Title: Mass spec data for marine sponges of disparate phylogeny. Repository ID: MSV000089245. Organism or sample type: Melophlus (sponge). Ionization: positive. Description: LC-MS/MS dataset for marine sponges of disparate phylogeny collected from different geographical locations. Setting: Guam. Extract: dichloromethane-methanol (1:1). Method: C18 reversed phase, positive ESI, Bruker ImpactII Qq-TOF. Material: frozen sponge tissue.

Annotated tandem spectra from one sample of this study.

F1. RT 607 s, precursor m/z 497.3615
81.0697 (0.36) = C6H9+; 93.0694 (0.25) = C7H9+; 95.0852 (0.35) = C7H11+; 105.0692 (0.37) = C8H9+; 107.0850 (0.54) = C8H11+; 109.1009 (1.00) = C8H13+; 119.0851 (0.52) = C9H11+; 121.1006 (0.74) = C9H13+; 123.1163 (0.43) = C9H15+; 133.1002 (0.52) = C10H13+; 135.1163 (0.38) = C10H15+; 137.0957 (0.52) = C9H13O+; 145.1005 (0.36) = C11H13+; 147.1162 (0.38) = C11H15+; 159.1160 (0.68) = C12H15+; 161.1320 (0.27) = C12H17+; 175.1472 (0.25) = C13H19+; 189.1627 (0.27) = C14H21+; 217.1581 (0.67) = C15H21O+; 297.2203 (0.44) = C21H29O+; 419.3308 (0.69) = C30H43O+ loss of C2H6O3; 437.3415 (0.66) = C30H45O2+ loss of C2H4O2
Best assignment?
Composition C32H49O4+; not identified further. Likely class: Prenol lipids. (p = 1.00)

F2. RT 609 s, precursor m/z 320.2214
95.0853 (0.09) = C7H11+; 97.0281 (0.06) = C5H5O2+; 109.1013 (0.04) = C8H13+; 113.0232 (0.05) = C5H5O3+; 114.0547 (0.05) = C5H8NO2+; 126.0542 (0.16) = C6H8NO2+; 128.0701 (0.32) = C6H10NO2+; 140.0333 (0.08) = C6H6NO3+; 140.0698 (0.12) = C7H10NO2+; 154.0492 (1.00) = C7H8NO3+; 155.0529 (0.06); 166.0863 (0.06) = C9H12NO2+; 170.0812 (0.06) = C8H12NO3+; 172.0602 (0.43); 182.0800 (0.13) = C9H12NO3+; 194.1165 (0.05) = C11H16NO2+; 302.2111 (0.36) = C19H28NO2+ loss of H2O; 303.2150 (0.06); 304.2248 (0.04); 318.3018 (0.04); 320.2212 (1.00) = C19H30NO3+ precursor
What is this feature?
Likely formula C19H29NO3 ([M+H]+, ion C19H30NO3+). (p = 0.96)

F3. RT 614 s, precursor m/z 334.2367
81.0696 (0.10) = C6H9+; 95.0851 (0.11) = C7H11+; 109.1008 (0.10) = C8H13+; 114.0546 (0.24) = C5H8NO2+; 126.0543 (0.21) = C6H8NO2+; 128.0700 (0.56) = C6H10NO2+; 140.0335 (0.34) = C6H6NO3+; 140.0700 (0.16) = C7H10NO2+; 154.0491 (0.91) = C7H8NO3+; 158.0437 (0.10); 166.0852 (0.18) = C9H12NO2+; 168.0647 (0.09) = C8H10NO3+; 172.0596 (0.41); 180.1008 (0.10) = C10H14NO2+; 182.0804 (0.21) = C9H12NO3+; 192.1018 (0.11) = C11H14NO2+; 208.0962 (0.32) = C11H14NO3+; 314.2105 (0.11); 316.2263 (0.69) = C20H30NO2+ loss of H2O; 317.2295 (0.15); 318.2058 (0.09) = C19H28NO3+ loss of CH4; 334.2370 (1.00) = C20H32NO3+ precursor
What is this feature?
Composition C20H32NO3+; not identified further. (p = 1.00)

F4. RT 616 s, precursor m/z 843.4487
109.1006 (0.03) = C8H13+; 127.0383 (0.05) = C6H7O3+; 137.0957 (0.03) = C9H13O+; 159.1164 (0.03) = C12H15+; 187.0597 (0.03) = C8H11O5+; 205.0702 (0.03) = C8H13O6+; 247.0802 (0.05) = C10H15O7+; 419.3300 (0.04); 420.3341 (0.07) = C28H45NaO+•; 437.3404 (0.05); 438.3445 (0.07) = C28H47NaO2+•; 663.3865 (0.61) = C38H56NaO8+; 664.3906 (0.24); 665.3939 (0.05); 723.4075 (0.63); 724.4114 (0.28); 725.4146 (0.06); 783.4291 (0.24) = C42H64NaO12+ loss of C2H4O2; 784.4326 (0.10); 785.4369 (0.03); 839.4968 (0.04); 843.4500 (1.00) = C44H68NaO14+ precursor
What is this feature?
Likely formula C44H68O14 ([M+Na]+, ion C44H68NaO14+). (p = 0.94).
Candidates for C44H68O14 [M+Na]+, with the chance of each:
pouoside D, CC(=O)OC(C=C(C)C(CC1C(C)=CCC(=O)C1(C)C)OC(C)=O)CC=C(C)CCC1C(C)(OC(C)=O)CCC(OC2OC(CO)C(O)C(O)C2OC(C)=O)C1(C)C, p=0.13
other, p=0.87

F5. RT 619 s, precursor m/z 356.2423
97.0285 (0.07) = C5H5O2+; 114.0538 (0.08); 126.0545 (0.14) = C6H8NO2+; 128.0700 (1.00) = C6H10NO2+; 129.0735 (0.08); 140.0338 (0.11) = C6H6NO3+; 140.0701 (0.12) = C7H10NO2+; 154.0494 (0.85) = C7H8NO3+; 154.0851 (0.06); 155.0531 (0.06); 166.0859 (0.09) = C9H12NO2+; 170.0807 (0.09) = C8H12NO3+; 172.0599 (0.28) = C7H10NO4+; 182.0806 (0.33) = C9H12NO3+; 262.1797 (0.06) = C16H24NO2+ loss of C3H10O3; 276.1945 (0.06) = C17H26NO2+ loss of C2H8O3; 280.1909 (0.08) = C16H26NO3+ loss of C3H8O2; 294.2066 (0.09) = C17H28NO3+ loss of C2H6O2; 320.2222 (0.13) = C19H30NO3+ loss of 2 H2O; 322.2367 (0.21); 336.2539 (0.18); 356.2415 (0.09) = C19H34NO5+ precursor
Which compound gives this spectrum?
Likely formula C19H33NO5 ([M+H]+, ion C19H34NO5+). (p = 0.98)
